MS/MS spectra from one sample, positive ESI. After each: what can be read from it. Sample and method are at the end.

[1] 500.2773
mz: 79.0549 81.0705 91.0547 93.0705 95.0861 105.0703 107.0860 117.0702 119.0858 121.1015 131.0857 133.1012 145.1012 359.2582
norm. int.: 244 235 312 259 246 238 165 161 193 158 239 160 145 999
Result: Level 3: LPE 20:5 | C25H42NO7P | [M+H]+. Eluted at 9.7 min.
Annotated peaks: 359.2582 C23H35O3+ loss of C2H8NO4P; 131.0857 C10H11+; 121.1015 C9H13+; 119.0858 C9H11+; 117.0702 C9H9+; 107.0860 C8H11+; 105.0703 C8H9+; 95.0861 C7H11+; 93.0705 C7H9+; 91.0547 C7H7+; 81.0705 C6H9+; 79.0549 C6H7+

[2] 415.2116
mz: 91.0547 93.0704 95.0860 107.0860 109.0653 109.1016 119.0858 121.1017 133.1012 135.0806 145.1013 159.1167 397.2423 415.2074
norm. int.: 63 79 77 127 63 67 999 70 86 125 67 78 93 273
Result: Ion formula C24H31O6+; adduct and structure open. (p = 0.99). Eluted at 9.7 min.
Annotated peaks: 159.1167 C12H15+; 135.0806 C9H11O+; 121.1017 C9H13+; 119.0858 C9H11+; 109.1016 C8H13+; 109.0653 C7H9O+; 107.0860 C8H11+; 95.0860 C7H11+; 93.0704 C7H9+; 91.0547 C7H7+

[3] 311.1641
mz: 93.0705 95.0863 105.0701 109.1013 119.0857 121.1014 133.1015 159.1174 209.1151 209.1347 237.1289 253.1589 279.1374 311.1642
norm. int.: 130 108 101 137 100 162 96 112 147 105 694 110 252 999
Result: Ion formula C20H23O3+; adduct and structure open. (p = 1.00). Eluted at 9.7 min.
Annotated peaks: 311.1642 C20H23O3+ (precursor); 253.1589 C18H21O+ loss of C2H2O2; 237.1289 C17H17O+ loss of C3H6O2; 159.1174 C12H15+ loss of C8H8O3; 121.1014 C9H13+ loss of C11H10O3; 119.0857 C9H11+ loss of C11H12O3; 109.1013 C8H13+; 105.0701 C8H9+; 95.0863 C7H11+; 93.0705 C7H9+

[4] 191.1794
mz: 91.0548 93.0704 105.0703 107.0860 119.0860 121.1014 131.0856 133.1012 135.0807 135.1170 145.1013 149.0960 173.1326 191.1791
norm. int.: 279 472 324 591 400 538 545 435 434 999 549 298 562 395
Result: Ion formula C14H23+; adduct and structure open. (p = 0.98). Eluted at 9.7 min.
Annotated peaks: 191.1791 C14H23+ (precursor); 135.1170 C10H15+ loss of C4H8; 121.1014 C9H13+ loss of C5H10; 119.0860 C9H11+ loss of C5H12; 107.0860 C8H11+ loss of C6H12; 105.0703 C8H9+ loss of C6H14; 93.0704 C7H9+ loss of C7H14; 91.0548 C7H7+ loss of C7H16

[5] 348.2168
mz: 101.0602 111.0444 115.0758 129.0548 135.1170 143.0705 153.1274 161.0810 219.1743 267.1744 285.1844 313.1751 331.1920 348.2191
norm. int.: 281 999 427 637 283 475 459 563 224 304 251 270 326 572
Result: Ion formula C20H30NO4+; adduct and structure open. (p = 0.99). Eluted at 9.7 min.
Annotated peaks: 348.2191 C20H30NO4+ (precursor); 331.1920 C20H27O4+ loss of NH3; 267.1744 C19H23O+ loss of CH7NO3; 219.1743 C15H23O+ loss of C5H7NO3; 161.0810 C7H13O4+ loss of C13H17N; 153.1274 C10H17O+ loss of C10H13NO3; 143.0705 C7H11O3+; 135.1170 C10H15+; 129.0548 C6H9O3+; 115.0758 C6H11O2+; 111.0444 C6H7O2+; 101.0602 C5H9O2+

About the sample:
Source given for the study: environmental samples
Instrument: Q Exactive
Preparation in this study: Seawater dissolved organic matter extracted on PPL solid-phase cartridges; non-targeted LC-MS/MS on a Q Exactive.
Extract: PPL solid-phase extraction
Material: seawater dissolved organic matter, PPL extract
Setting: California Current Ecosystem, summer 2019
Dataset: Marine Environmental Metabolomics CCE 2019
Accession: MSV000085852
